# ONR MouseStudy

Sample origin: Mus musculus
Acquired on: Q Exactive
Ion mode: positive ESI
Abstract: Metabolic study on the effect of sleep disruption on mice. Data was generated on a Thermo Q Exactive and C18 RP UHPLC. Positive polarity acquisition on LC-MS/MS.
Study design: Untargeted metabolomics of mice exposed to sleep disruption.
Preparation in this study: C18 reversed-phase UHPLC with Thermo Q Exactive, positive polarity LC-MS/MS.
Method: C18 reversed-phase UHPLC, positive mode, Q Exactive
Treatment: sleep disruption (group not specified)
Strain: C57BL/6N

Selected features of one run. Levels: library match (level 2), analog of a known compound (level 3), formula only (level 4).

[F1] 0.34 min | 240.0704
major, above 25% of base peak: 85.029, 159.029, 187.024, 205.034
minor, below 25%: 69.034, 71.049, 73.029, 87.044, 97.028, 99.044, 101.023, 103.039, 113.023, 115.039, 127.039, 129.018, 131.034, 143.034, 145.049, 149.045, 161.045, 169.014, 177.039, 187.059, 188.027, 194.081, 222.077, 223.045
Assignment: Likely formula C7H10O8 ([M+NH4]+, ion C7H14NO8+).
Peak assignments: 223.045 C7H11O8+ (NH3 lost); 205.034 C7H9O7+ (H2O + NH3 lost); 187.024 C7H7O6+ (2 H2O + NH3 lost); 177.039 C6H9O6+ (CH5NO2 lost); 169.014 C7H5O5+ (H9NO3 lost); 161.045 C6H9O5+ (CH5NO3 lost); 159.029 C6H7O5+ (CH7NO3 lost); 149.045 C5H9O5+ (C2H5NO3 lost); 145.049 C6H9O4+ (CH5NO4 lost); 143.034 C6H7O4+ (CH7NO4 lost); 131.034 C5H7O4+ (C2H7NO4 lost); 129.018 C5H5O4+ (C2H9NO4 lost); 127.039 C6H7O3+ (CH7NO5 lost); 115.039 C5H7O3+ (C2H7NO5 lost); 113.023 C5H5O3+ (C2H9NO5 lost); 103.039 C4H7O3+ (C3H7NO5 lost); 101.023 C4H5O3+ (C3H9NO5 lost); 99.044 C5H7O2+ (C2H7NO6 lost); 97.028 C5H5O2+ (C2H9NO6 lost); 87.044 C4H7O2+ (C3H7NO6 lost); 85.029 C4H5O2+ (C3H9NO6 lost); 73.029 C3H5O2+ (C4H9NO6 lost); 71.049 C4H7O+ (C3H7NO7 lost); 69.034 C4H5O+ (C3H9NO7 lost)

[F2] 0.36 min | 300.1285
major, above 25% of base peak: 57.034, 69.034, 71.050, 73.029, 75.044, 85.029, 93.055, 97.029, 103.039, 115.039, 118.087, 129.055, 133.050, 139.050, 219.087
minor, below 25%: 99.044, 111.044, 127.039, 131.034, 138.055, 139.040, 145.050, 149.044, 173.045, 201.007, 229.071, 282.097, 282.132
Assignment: Composition C10H22NO9+; not identified further.
Peak assignments: 229.071 C10H13O6+ (H9NO3 lost); 219.087 C9H15O6+ (CH7NO3 lost); 173.045 C7H9O5+ (C3H13NO4 lost); 149.044 C5H9O5+ (C5H13NO4 lost); 145.050 C6H9O4+ (C4H13NO5 lost); 139.040 C7H7O3+ (C3H15NO6 lost); 133.050 C5H9O4+ (C5H13NO5 lost); 131.034 C5H7O4+ (C5H15NO5 lost); 129.055 C6H9O3+ (C4H13NO6 lost); 127.039 C6H7O3+ (C4H15NO6 lost); 115.039 C5H7O3+ (C5H15NO6 lost); 111.044 C6H7O2+ (C4H15NO7 lost); 103.039 C4H7O3+ (C6H15NO6 lost); 99.044 C5H7O2+; 97.029 C5H5O2+; 93.055 C3H9O3+; 85.029 C4H5O2+; 75.044 C3H7O2+; 73.029 C3H5O2+; 71.050 C4H7O+; 69.034 C4H5O+; 57.034 C3H5O+

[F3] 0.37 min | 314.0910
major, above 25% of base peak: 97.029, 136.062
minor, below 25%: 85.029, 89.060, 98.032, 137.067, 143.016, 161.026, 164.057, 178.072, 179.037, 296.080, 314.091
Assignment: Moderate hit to 5'-Deoxy-5'-(methylsulfinyl)adenosine, CS(=O)CC1OC(n2cnc3c(N)ncnc32)C(O)C1O; C11H15N5O4S as [M+H]+. The formula is firmer than the structure. (Nucleosides, nucleotides, and analogues > 5'-deoxyribonucleosides).
Peak assignments: 314.091 C11H16N5O4S+ (precursor); 178.072 C7H8N5O+ (C4H8O3S lost); 164.057 C6H6N5O+ (C5H10O3S lost); 143.016 C6H7O2S+ (C5H9N5O2 lost); 136.062 C5H6N5+ (C6H10O4S lost); 97.029 C5H5O2+

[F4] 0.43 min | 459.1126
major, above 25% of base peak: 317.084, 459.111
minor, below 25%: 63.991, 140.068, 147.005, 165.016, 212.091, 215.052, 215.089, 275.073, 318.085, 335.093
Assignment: Likely formula C17H24O13 ([M+Na]+, ion C17H24NaO13+).
Peak assignments: 459.111 C17H24NaO13+ (precursor); 335.093 C11H20NaO10+ (C6H4O3 lost); 317.084 C11H18NaO9+ (C6H6O4 lost); 275.073 C9H16NaO8+ (C8H8O5 lost); 215.089 C8H16NaO5+; 215.052 C7H12NaO6+; 165.016 C6H6NaO4+; 147.005 C6H4NaO3+

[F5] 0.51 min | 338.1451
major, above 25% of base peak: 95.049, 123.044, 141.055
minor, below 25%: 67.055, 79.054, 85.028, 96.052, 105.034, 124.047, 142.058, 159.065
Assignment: Likely formula C13H20O9 ([M+NH4]+, ion C13H24NO9+).
Peak assignments: 159.065 C7H11O4+ (C6H13NO5 lost); 141.055 C7H9O3+ (C6H15NO6 lost); 123.044 C7H7O2+; 105.034 C7H5O+; 95.049 C6H7O+; 85.028 C4H5O2+; 79.054 C6H7+; 67.055 C5H7+

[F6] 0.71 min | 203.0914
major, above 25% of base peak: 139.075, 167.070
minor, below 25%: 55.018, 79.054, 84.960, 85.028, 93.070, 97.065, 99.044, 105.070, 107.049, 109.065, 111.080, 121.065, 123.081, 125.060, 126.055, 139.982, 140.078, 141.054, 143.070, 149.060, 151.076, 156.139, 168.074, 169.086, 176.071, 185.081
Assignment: Likely formula C9H14O5 ([M+H]+, ion C9H15O5+).
Peak assignments: 185.081 C9H13O4+ (H2O lost); 167.070 C9H11O3+ (2 H2O lost); 149.060 C9H9O2+ (3 H2O lost); 139.075 C8H11O2+ (CH2O2 + H2O lost); 125.060 C7H9O2+ (C2H6O3 lost); 123.081 C8H11O+ (CH4O4 lost); 121.065 C8H9O+ (CH6O4 lost); 111.080 C7H11O+ (C2H4O4 lost); 107.049 C7H7O+ (C2H8O4 lost); 97.065 C6H9O+ (C3H6O4 lost); 93.070 C7H9+ (C2H6O5 lost); 85.028 C4H5O2+ (C5H10O3 lost); 79.054 C6H7+ (C3H8O5 lost)

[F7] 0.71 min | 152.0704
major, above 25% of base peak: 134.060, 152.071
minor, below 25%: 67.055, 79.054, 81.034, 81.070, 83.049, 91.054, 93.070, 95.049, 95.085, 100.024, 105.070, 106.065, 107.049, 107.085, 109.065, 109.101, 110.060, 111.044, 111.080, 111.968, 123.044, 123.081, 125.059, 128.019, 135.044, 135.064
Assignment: Composition C8H10NO2+; not identified further.
Peak assignments: 152.071 C8H10NO2+ (precursor); 135.044 C8H7O2+ (NH3 lost); 134.060 C8H8NO+ (H2O lost); 125.059 C7H9O2+ (HCN lost); 123.044 C7H7O2+ (CH3N lost); 111.044 C6H7O2+ (C2H3N lost); 110.060 C6H8NO+ (C2H2O lost); 109.065 C7H9O+ (HNCO lost); 107.049 C7H7O+ (CH3NO lost); 106.065 C7H8N+ (CH2O2 lost); 95.049 C6H7O+ (C2H3NO lost); 93.070 C7H9+ (CHNO2 lost); 91.054 C7H7+ (CH3NO2 lost); 83.049 C5H7O+ (C3H3NO lost); 81.070 C6H9+ (C2HNO2 lost); 81.034 C5H5O+ (C3H5NO lost); 79.054 C6H7+ (C2H3NO2 lost); 67.055 C5H7+ (C3H3NO2 lost)

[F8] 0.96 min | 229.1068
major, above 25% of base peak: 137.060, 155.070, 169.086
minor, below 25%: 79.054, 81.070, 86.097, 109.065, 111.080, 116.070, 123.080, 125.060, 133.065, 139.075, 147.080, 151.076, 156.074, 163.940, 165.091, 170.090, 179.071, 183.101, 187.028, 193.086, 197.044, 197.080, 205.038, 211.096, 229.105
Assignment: Composition C11H17O5+; not identified further.
Peak assignments: 229.105 C11H17O5+ (precursor); 211.096 C11H15O4+ (H2O lost); 193.086 C11H13O3+ (2 H2O lost); 169.086 C9H13O3+ (C2H4O2 lost); 155.070 C8H11O3+ (C3H6O2 lost); 151.076 C9H11O2+ (C2H6O3 lost); 139.075 C8H11O2+ (C3H6O3 lost); 137.060 C8H9O2+ (C3H8O3 lost); 133.065 C9H9O+ (C2H8O4 lost); 123.080 C8H11O+ (C3H6O4 lost); 109.065 C7H9O+ (C4H8O4 lost); 81.070 C6H9+ (C5H8O5 lost)

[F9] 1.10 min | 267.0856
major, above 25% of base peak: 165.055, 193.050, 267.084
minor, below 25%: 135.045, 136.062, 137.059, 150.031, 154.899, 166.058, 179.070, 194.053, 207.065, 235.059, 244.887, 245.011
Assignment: Likely formula C13H14O6 ([M+H]+, ion C13H15O6+).
Peak assignments: 267.084 C13H15O6+ (precursor); 235.059 C12H11O5+ (CH4O lost); 207.065 C11H11O4+ (C2H4O2 lost); 193.050 C10H9O4+ (C3H6O2 lost); 165.055 C9H9O3+ (C4H6O3 lost)
Structure candidates for C13H14O6 [M+H]+, most likely first: COC(=O)CC1OC(=O)c2c(OC)cc(OC)cc21, p=8%; COC(=O)CC1OC(=O)c2c1ccc(OC)c2OC (in silico), p=6%; something else, p=86%

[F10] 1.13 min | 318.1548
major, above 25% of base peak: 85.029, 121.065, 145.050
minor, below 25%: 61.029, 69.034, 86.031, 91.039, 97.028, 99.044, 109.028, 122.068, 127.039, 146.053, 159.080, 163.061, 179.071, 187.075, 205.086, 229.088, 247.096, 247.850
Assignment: Neutral formula C14H20O7 ([M+NH4]+); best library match Salidroside, SMILES OCC1OC(OCCc2ccc(O)cc2)C(O)C(O)C1O. Could also be 2-[4-(2-hydroxyethyl)phenoxy]-6-(hydroxymethyl)oxane-3,4,5-triol (OCCc1ccc(OC2OC(CO)C(O)C(O)C2O)cc1). Class: Organic oxygen compounds > Organooxygen compounds.
Peak assignments: 247.096 C14H15O4+ (H9NO3 lost); 205.086 C12H13O3+ (C2H11NO4 lost); 187.075 C12H11O2+ (C2H13NO5 lost); 163.061 C6H11O5+ (C8H13NO2 lost); 159.080 C11H11O+ (C3H13NO6 lost); 145.050 C6H9O4+ (C8H15NO3 lost); 127.039 C6H7O3+ (C8H17NO4 lost); 121.065 C8H9O+ (C6H15NO6 lost); 109.028 C6H5O2+; 99.044 C5H7O2+; 97.028 C5H5O2+; 91.039 C3H7O3+; 85.029 C4H5O2+; 69.034 C4H5O+; 61.029 C2H5O2+

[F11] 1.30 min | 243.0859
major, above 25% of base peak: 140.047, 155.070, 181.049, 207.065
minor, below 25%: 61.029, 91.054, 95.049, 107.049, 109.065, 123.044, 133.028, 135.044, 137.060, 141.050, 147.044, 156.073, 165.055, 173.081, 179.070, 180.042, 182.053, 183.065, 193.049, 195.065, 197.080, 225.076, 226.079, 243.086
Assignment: Likely formula C11H14O6 ([M+H]+, ion C11H15O6+). Likely class: Organooxygen compounds.
Peak assignments: 243.086 C11H15O6+ (precursor); 225.076 C11H13O5+ (H2O lost); 207.065 C11H11O4+ (2 H2O lost); 197.080 C10H13O4+ (CH2O2 lost); 195.065 C10H11O4+ (CH4O2 lost); 193.049 C10H9O4+ (CH6O2 lost); 181.049 C9H9O4+ (C2H6O2 lost); 179.070 C10H11O3+ (CH2O2 + H2O lost); 165.055 C9H9O3+ (C2H6O3 lost); 155.070 C8H11O3+ (C3H4O3 lost); 147.044 C9H7O2+ (C2H8O4 lost); 140.047 C7H8O3+•; 137.060 C8H9O2+ (C3H6O4 lost); 133.028 C8H5O2+ (C3H10O4 lost); 123.044 C7H7O2+ (C4H8O4 lost); 109.065 C7H9O+ (C4H6O5 lost); 95.049 C6H7O+ (C5H8O5 lost); 91.054 C7H7+ (C4H8O6 lost); 61.029 C2H5O2+ (C9H10O4 lost)
Structure candidates for C11H14O6 [M+H]+, most likely first: 2,3-dihydroxy-1-(4-hydroxy-3,5-dimethoxyphenyl)propan-1-one, COc1cc(C(=O)C(O)CO)cc(OC)c1O, p=48%; methyl 2-hydroxy-2-(4-hydroxy-3,5-dimethoxyphenyl)acetate, COC(=O)C(O)c1cc(OC)c(O)c(OC)c1, p=4%; something else, p=48%

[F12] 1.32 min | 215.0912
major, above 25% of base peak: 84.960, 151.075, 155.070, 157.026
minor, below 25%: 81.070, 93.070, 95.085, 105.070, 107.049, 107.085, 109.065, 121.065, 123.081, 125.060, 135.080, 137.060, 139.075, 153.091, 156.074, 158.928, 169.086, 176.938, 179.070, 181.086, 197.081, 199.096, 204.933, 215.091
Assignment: Likely formula C10H14O5 ([M+H]+, ion C10H15O5+).
Peak assignments: 215.091 C10H15O5+ (precursor); 197.081 C10H13O4+ (H2O lost); 179.070 C10H11O3+ (2 H2O lost); 169.086 C9H13O3+ (CH2O2 lost); 155.070 C8H11O3+ (C2H4O2 lost); 153.091 C9H13O2+ (CH2O3 lost); 151.075 C9H11O2+ (CH2O2 + H2O lost); 137.060 C8H9O2+ (C2H6O3 lost); 135.080 C9H11O+ (CH4O4 lost); 123.081 C8H11O+ (C2H4O4 lost); 121.065 C8H9O+ (C2H6O4 lost); 109.065 C7H9O+ (C3H6O4 lost); 105.070 C8H9+ (C2H6O5 lost); 95.085 C7H11+ (C3H4O5 lost); 93.070 C7H9+ (C3H6O5 lost); 81.070 C6H9+ (C4H6O5 lost)

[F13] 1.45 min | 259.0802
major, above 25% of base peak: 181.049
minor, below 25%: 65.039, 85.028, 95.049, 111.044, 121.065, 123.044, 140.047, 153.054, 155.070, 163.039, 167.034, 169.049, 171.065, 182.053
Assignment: Likely formula C11H14O7 ([M+H]+, ion C11H15O7+). Likely class: Benzene and substituted derivatives.
Peak assignments: 181.049 C9H9O4+ (C2H6O3 lost); 171.065 C8H11O4+ (C3H4O3 lost); 169.049 C8H9O4+ (C3H6O3 lost); 167.034 C8H7O4+ (C3H8O3 lost); 155.070 C8H11O3+ (C3H4O4 lost); 140.047 C7H8O3+•; 123.044 C7H7O2+ (C4H8O5 lost); 121.065 C8H9O+ (C3H6O6 lost); 95.049 C6H7O+ (C5H8O6 lost)

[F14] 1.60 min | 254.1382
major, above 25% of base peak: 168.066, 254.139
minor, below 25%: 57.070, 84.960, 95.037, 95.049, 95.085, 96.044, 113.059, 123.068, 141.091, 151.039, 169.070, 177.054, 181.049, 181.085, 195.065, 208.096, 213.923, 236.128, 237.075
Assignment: Composition C13H20NO4+; not identified further.
Peak assignments: 254.139 C13H20NO4+ (precursor); 236.128 C13H18NO3+ (H2O lost); 181.049 C9H9O4+ (C4H11N lost); 168.066 C8H10NO3+ (C5H10O lost); 96.044 C5H6NO+ (C8H14O3 lost)

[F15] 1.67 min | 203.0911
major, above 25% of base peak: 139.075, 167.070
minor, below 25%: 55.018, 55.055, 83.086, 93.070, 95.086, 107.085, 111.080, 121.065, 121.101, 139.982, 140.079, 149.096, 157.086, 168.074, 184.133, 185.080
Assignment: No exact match. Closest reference: Azelaic acid, O=C(O)CCCCCCCC(=O)O ([M+H]+ 189.1121), shifted by +13.9793 (+O -H2). So [M+H]+ of C9H14O5. The link is tentative.
Peak assignments: 185.080 C9H13O4+ (H2O lost); 167.070 C9H11O3+ (2 H2O lost); 157.086 C8H13O3+ (CH2O2 lost); 139.075 C8H11O2+ (CH2O2 + H2O lost); 121.065 C8H9O+ (CH6O4 lost); 111.080 C7H11O+ (C2H4O4 lost); 107.085 C8H11+ (CH4O5 lost); 93.070 C7H9+ (C2H6O5 lost); 83.086 C6H11+ (C3H4O5 lost); 55.055 C4H7+ (C5H8O5 lost); 55.018 C3H3O+ (C6H12O4 lost)

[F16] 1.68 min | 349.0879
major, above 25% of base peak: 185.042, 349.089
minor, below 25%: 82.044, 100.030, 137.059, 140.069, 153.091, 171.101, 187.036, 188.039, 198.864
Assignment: Likely formula C15H18O8 ([M+Na]+, ion C15H18NaO8+).
Peak assignments: 349.089 C15H18NaO8+ (precursor); 187.036 C9H8NaO3+ (C6H10O5 lost); 185.042 C6H10NaO5+ (C9H8O3 lost); 171.101 C9H15O3+ (C6H3NaO5 lost); 153.091 C9H13O2+ (C6H5NaO6 lost); 137.059 C8H9O2+
Structure candidates for C15H18O8 [M+Na]+, most likely first: O=C(C=Cc1ccccc1O)OC1OC(CO)C(O)C(O)C1O, p=8%; O=C(O)C=Cc1ccccc1OC1OC(CO)C(O)C(O)C1O, p=5%; O=C(O)C=Cc1ccc(OC2OC(CO)C(O)C(O)C2O)cc1, p=5%; Coumaroyl Hexoside, O=C(C=Cc1ccc(O)cc1)OC1OC(CO)C(O)C(O)C1O, p=5%; something else, p=77%

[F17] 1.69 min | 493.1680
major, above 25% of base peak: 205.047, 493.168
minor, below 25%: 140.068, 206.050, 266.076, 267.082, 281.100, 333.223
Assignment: Likely formula C22H30O11 ([M+Na]+, ion C22H30NaO11+).
Peak assignments: 493.168 C22H30NaO11+ (precursor); 281.100 C12H18NaO6+; 266.076 C11H15NaO6+•; 205.047 C9H10NaO4+
Structure candidates for C22H30O11 [M+Na]+, most likely first: COc1cc(C(O)C(CO)Oc2c(OC)cc(C(O)C(O)CO)cc2OC)cc(OC)c1O (in silico), p=18%; something else, p=82%

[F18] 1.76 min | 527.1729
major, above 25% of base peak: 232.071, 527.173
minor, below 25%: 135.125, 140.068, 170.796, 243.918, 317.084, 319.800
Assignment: Composition C22H32NaO13+; not identified further.
Peak assignments: 527.173 C22H32NaO13+ (precursor); 317.084 C11H18NaO9+; 232.071 C11H13NaO4+•
Structure candidates for C22H32O13 [M+Na]+, most likely first: Tinosinen, COc1cc(C=CCO)cc(OC)c1OC1OC(CO)C(O)C(OC2OCC(O)(CO)C2O)C1O, p=16%; COc1cc(C=CCO)cc(OC)c1OC1OC(CO)C(O)C(O)C1OC1OCC(O)(CO)C1O, p=9%; COc1cc(C=CCO)cc(OC)c1OC1OC(CO)C(O)C(OC2OCC(O)(OC)C2O)C1O, p=5%; COc1cc(C=CCO)cc(OC)c1OC1OCC(O)(COC2OC(CO)C(O)C(O)C2O)C1O, p=4%; something else, p=66%

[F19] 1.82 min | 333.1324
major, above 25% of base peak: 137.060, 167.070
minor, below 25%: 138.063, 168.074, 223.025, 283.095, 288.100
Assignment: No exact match. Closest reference: Epiafzelechin Trimethyl Ether, COc1ccc(C2Oc3cc(OC)cc(OC)c3CC2O)cc1 ([M+H]+ 317.1384), shifted by +15.9949 (+O). Ion C18H21O6+, neutral C18H20O6. Reads as an extra oxygen (hydroxylated or oxidized form). Treat the relationship as a lead only.
Peak assignments: 167.070 C9H11O3+ (C9H10O3 lost); 137.060 C8H9O2+ (C10H12O4 lost)

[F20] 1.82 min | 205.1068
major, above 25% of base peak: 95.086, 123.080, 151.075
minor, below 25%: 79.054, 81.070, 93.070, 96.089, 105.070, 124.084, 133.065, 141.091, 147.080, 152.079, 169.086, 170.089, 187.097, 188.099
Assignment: Level 3: related to the [M+H]+ ion of Hydroxysebacic acid, O=C(O)CCCCCCC(O)CC(=O)O, with -CH2 (-14.0157 Da). So [M+H]+ of C9H16O5. The formula is firmer than the structure.
Peak assignments: 187.097 C9H15O4+ (H2O lost); 169.086 C9H13O3+ (2 H2O lost); 151.075 C9H11O2+ (3 H2O lost); 141.091 C8H13O2+ (CH2O2 + H2O lost); 133.065 C9H9O+ (H8O4 lost); 123.080 C8H11O+ (CH6O4 lost); 105.070 C8H9+ (CH8O5 lost); 95.086 C7H11+ (C2H6O5 lost); 93.070 C7H9+ (C2H8O5 lost); 81.070 C6H9+ (C3H8O5 lost); 79.054 C6H7+ (C3H10O5 lost)

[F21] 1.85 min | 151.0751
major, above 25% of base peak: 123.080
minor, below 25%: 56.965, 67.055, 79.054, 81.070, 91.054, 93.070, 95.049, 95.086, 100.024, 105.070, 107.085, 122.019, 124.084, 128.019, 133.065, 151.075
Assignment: Composition C9H11O2+; not identified further.
Peak assignments: 151.075 C9H11O2+ (precursor); 123.080 C8H11O+ (CO lost); 105.070 C8H9+ (CH2O2 lost); 95.086 C7H11+ (C2O2 lost); 81.070 C6H9+ (C3H2O2 lost); 79.054 C6H7+ (C3H4O2 lost); 67.055 C5H7+ (C4H4O2 lost)
Structure candidates for C9H12O3 [M+H-H2O]+, most likely first: 4-(cyclopenten-1-yl)-4-oxobutanoic acid, O=C(O)CCC(=O)C1=CCCC1, p=12%; 3-(4-oxocyclohex-2-en-1-yl)propanoic acid, O=C(O)CCC1C=CC(=O)CC1, p=8%; something else, p=80%

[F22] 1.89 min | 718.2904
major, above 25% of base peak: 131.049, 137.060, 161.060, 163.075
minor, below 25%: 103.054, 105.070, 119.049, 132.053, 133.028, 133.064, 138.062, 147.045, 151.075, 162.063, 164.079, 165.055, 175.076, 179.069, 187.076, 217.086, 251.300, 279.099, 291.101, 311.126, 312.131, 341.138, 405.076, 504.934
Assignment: Likely formula C32H44O17 ([M+NH4]+, ion C32H48NO17+).
Peak assignments: 311.126 C19H19O4+; 291.101 C19H15O3+; 217.086 C13H13O3+; 187.076 C12H11O2+; 179.069 C10H11O3+; 175.076 C11H11O2+; 163.075 C10H11O2+; 161.060 C10H9O2+; 151.075 C9H11O2+; 147.045 C9H7O2+; 137.060 C8H9O2+; 133.064 C9H9O+; 133.028 C8H5O2+; 131.049 C9H7O+; 119.049 C8H7O+; 103.054 C8H7+
Structure candidates for C32H44O17 [M+NH4]+, most likely first: COc1cc(C=CCOC2OC(CO)C(O)C(O)C2O)ccc1OC(CO)C(O)c1ccc(OC2OC(CO)C(O)C(O)C2O)c(OC)c1, p=14%; COc1cc(C=CCO)ccc1OC(CO)C(OC1OC(CO)C(O)C(O)C1O)c1ccc(OC2OC(CO)C(O)C(O)C2O)c(OC)c1 (in silico), p=3%; something else, p=83%
